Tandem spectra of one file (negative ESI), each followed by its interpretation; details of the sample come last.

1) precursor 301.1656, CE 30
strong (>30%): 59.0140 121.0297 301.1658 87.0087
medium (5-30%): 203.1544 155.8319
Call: Composition C15H25O6-; not identified further. Confidence 0.98. RT = 18.0 min.
Peak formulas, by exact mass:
301.1658: C15H25O6- precursor
121.0297: C7H5O2-
87.0087: C3H3O3-
59.0140: C2H3O2-

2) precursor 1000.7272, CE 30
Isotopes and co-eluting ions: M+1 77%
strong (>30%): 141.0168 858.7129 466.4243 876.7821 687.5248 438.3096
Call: Not annotated. RT = 18.0 min

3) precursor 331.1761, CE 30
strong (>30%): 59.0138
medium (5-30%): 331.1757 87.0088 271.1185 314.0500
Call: Composition C16H27O7-; not identified further. Confidence 0.98. RT = 18.0 min.
Peak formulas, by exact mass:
331.1757: C16H27O7- precursor
271.1185: C13H19O6-
87.0088: C3H3O3-
59.0138: C2H3O2-

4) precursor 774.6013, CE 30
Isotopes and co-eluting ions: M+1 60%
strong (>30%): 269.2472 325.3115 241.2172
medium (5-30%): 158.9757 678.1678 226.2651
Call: Unknown. RT = 18.0 min

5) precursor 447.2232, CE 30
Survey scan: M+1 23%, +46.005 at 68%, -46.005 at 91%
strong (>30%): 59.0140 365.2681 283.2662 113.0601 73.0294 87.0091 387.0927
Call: Composition C21H35O10-; not identified further. Confidence 0.91. RT = 18.0 min.
Peak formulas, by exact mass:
113.0601: C6H9O2-
87.0091: C3H3O3-
73.0294: C3H5O2-
59.0140: C2H3O2-

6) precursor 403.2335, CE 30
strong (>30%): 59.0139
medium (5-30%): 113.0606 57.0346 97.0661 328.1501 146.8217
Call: Composition C20H35O8-; not identified further. Confidence 0.98. RT = 18.0 min.
Peak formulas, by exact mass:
113.0606: C6H9O2-
97.0661: C6H9O-
59.0139: C2H3O2-
57.0346: C3H5O-

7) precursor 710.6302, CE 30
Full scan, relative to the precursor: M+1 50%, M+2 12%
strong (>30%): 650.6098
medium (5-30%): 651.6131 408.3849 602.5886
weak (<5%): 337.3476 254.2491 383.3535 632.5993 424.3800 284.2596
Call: Composition C43H84NO6-; not identified further. Confidence 1.00. RT = 18.1 min.
Peak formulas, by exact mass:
650.6098: C41H80NO4-
602.5886: C40H76NO2-
408.3849: C26H50NO2-
337.3476: C23H45O-

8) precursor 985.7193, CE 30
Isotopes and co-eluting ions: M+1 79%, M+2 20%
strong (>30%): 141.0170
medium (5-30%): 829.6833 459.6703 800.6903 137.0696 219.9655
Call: Not annotated. RT = 18.1 min

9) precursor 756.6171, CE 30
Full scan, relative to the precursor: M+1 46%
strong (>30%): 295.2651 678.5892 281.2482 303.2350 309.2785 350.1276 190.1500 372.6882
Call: Unknown. RT = 18.1 min

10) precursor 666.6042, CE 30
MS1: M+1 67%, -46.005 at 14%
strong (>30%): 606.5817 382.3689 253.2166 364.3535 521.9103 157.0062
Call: Composition C41H80NO5-; not identified further. Confidence 0.99. RT = 18.1 min.
Peak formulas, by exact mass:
606.5817: C39H76NO3-
382.3689: C24H48NO2-
253.2166: C16H29O2-

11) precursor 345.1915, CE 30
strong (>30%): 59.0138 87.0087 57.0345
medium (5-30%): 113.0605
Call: Composition C17H29O7-; not identified further. Confidence 0.98. RT = 18.1 min.
Peak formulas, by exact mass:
113.0605: C6H9O2-
87.0087: C3H3O3-
59.0138: C2H3O2-
57.0345: C3H5O-

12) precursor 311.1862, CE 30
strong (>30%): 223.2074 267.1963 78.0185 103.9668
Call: Composition C17H27O5-; not identified further. Confidence 0.94. RT = 18.1 min.
Peak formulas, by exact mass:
267.1963: C16H27O3-
223.2074: C15H27O-

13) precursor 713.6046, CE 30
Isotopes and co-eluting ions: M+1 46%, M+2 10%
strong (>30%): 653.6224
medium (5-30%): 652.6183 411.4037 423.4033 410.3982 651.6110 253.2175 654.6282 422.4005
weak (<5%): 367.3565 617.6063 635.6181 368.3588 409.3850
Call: Unknown. RT = 18.1 min

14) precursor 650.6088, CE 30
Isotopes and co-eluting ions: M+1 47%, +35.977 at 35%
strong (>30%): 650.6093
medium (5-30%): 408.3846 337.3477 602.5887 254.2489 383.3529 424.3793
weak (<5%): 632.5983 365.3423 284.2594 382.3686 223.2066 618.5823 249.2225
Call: Composition C41H80NO4-; not identified further. Confidence 1.00. RT = 18.1 min.
Peak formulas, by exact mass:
650.6093: C41H80NO4- precursor
632.5983: C41H78NO3-
618.5823: C40H76NO3-
602.5887: C40H76NO2-
424.3793: C26H50NO3-
408.3846: C26H50NO2-
383.3529: C24H47O3-
382.3686: C24H48NO2-
365.3423: C24H45O2-
337.3477: C23H45O-
284.2594: C17H34NO2-
254.2489: C16H32NO-
249.2225: C17H29O-
223.2066: C15H27O-

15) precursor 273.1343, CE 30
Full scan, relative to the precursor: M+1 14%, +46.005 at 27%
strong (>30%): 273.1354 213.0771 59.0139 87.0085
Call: Composition C13H21O6-; not identified further. Confidence 0.99. RT = 18.1 min.
Peak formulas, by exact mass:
273.1354: C13H21O6- precursor
213.0771: C10H13O5-
87.0085: C3H3O3-
59.0139: C2H3O2-

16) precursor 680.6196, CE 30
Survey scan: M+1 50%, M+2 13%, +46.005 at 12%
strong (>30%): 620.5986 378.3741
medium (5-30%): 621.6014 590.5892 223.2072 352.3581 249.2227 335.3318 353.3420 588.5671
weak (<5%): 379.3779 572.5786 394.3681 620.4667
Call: Composition C42H82NO5-; not identified further. Confidence 1.00. RT = 18.1 min.
Peak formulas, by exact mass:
620.5986: C40H78NO3-
590.5892: C39H76NO2-
572.5786: C39H74NO-
394.3681: C25H48NO2-
378.3741: C25H48NO-
353.3420: C23H45O2-
352.3581: C23H46NO-
335.3318: C23H43O-
249.2227: C17H29O-
223.2072: C15H27O-

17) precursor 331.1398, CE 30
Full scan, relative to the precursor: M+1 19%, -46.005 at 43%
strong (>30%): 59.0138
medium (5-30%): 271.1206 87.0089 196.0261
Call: Composition C15H23O8-; not identified further. Confidence 0.99. RT = 18.1 min.
Peak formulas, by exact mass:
87.0089: C3H3O3-
59.0138: C2H3O2-

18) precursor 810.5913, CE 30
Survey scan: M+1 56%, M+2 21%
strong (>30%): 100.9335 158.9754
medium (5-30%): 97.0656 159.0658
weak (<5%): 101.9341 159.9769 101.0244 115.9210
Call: Unknown. RT = 18.1 min

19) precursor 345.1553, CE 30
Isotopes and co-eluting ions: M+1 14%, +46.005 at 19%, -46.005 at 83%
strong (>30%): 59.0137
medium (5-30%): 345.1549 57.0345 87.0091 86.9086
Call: Composition C16H25O8-; not identified further. Confidence 0.90. RT = 18.1 min.
Peak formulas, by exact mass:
345.1549: C16H25O8- precursor
87.0091: C3H3O3-
59.0137: C2H3O2-
57.0345: C3H5O-

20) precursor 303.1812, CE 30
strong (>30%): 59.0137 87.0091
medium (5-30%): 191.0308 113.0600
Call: Composition C15H27O6-; not identified further. Confidence 0.95. RT = 18.1 min.
Peak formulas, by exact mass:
113.0600: C6H9O2-
87.0091: C3H3O3-
59.0137: C2H3O2-

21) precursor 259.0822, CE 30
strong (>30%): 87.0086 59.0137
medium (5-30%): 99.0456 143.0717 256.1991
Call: Composition C11H15O7-; not identified further. Confidence 0.98. RT = 18.1 min.
Peak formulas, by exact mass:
143.0717: C7H11O3-
99.0456: C5H7O2-
87.0086: C3H3O3-
59.0137: C2H3O2-

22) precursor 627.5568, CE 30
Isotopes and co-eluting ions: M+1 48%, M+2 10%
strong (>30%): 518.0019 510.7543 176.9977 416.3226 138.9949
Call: Unassigned. RT = 18.1 min

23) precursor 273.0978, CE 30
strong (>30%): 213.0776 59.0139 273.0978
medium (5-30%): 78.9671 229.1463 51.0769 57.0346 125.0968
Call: Composition C12H17O7-; not identified further. Confidence 0.98. RT = 18.1 min.
Peak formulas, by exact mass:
273.0978: C12H17O7- precursor
213.0776: C10H13O5-
125.0968: C8H13O-
59.0139: C2H3O2-
57.0346: C3H5O-

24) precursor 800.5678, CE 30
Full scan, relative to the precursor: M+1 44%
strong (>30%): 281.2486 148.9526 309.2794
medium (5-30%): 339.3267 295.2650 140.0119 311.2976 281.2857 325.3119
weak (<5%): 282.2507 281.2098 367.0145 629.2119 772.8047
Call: No confident match or formula. RT = 18.1 min

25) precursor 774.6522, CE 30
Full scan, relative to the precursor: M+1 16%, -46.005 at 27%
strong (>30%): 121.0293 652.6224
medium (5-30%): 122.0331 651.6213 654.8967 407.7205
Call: Unassigned. RT = 18.1 min

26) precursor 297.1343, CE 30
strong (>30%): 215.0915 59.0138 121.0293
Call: Composition C15H21O6-; not identified further. Confidence 0.97. RT = 18.1 min.
Peak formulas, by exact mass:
215.0915: C10H15O5-
121.0293: C7H5O2-
59.0138: C2H3O2-

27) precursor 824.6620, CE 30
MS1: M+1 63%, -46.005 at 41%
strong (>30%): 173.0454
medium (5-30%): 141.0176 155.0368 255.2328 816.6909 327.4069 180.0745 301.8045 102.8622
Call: Unassigned. RT = 18.1 min

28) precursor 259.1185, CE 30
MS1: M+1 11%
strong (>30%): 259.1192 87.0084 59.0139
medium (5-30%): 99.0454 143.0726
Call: Composition C12H19O6-; not identified further. Confidence 1.00. RT = 18.1 min.
Peak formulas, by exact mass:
259.1192: C12H19O6- precursor
99.0454: C5H7O2-
87.0084: C3H3O3-
59.0139: C2H3O2-

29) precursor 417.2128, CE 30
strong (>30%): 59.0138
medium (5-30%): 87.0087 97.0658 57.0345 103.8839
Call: Composition C20H33O9-; not identified further. Confidence 0.97. RT = 18.1 min.
Peak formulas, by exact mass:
97.0658: C6H9O-
87.0087: C3H3O3-
59.0138: C2H3O2-
57.0345: C3H5O-

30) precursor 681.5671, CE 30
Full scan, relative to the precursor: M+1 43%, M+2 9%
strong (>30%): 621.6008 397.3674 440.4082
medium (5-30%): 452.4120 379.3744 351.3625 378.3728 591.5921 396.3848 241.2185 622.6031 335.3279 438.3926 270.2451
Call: No annotation. RT = 18.1 min

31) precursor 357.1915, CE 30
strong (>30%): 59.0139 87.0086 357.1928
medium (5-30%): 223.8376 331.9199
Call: Composition C18H29O7-; not identified further. Confidence 0.93. RT = 18.1 min.
Peak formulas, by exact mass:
357.1928: C18H29O7- precursor
87.0086: C3H3O3-
59.0139: C2H3O2-

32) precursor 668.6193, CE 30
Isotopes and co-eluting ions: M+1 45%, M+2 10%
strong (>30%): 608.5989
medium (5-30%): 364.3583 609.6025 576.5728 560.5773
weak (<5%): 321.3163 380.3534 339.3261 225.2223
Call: [M+CH3COO]- of Cer 39:0;O2, C39H79NO3. Confidence 0.97. RT = 18.1 min.
Peak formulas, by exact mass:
608.5989: C39H78NO3-
576.5728: C38H74NO2-
560.5773: C38H74NO-
380.3534: C24H46NO2-
364.3583: C24H46NO-
321.3163: C22H41O-

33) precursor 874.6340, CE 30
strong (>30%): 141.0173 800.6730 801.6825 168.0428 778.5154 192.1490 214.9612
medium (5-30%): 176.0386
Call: No annotation. RT = 18.1 min

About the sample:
Sample origin: Caenorhabditis elegans
Instrument: Thermo Orbitrap ID-X Tribrid
Preparation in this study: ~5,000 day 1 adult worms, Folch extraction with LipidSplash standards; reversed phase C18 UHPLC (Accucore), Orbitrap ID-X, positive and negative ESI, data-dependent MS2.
This injection: medium: NGM plates with OP50, 51 mM NaCl; genotype: osm-8(dr170) ptr-23(dr180) double mutant; time: day 1 adult; material: whole worms (day 1 adults); method: negative mode lipidomics, C18
Title: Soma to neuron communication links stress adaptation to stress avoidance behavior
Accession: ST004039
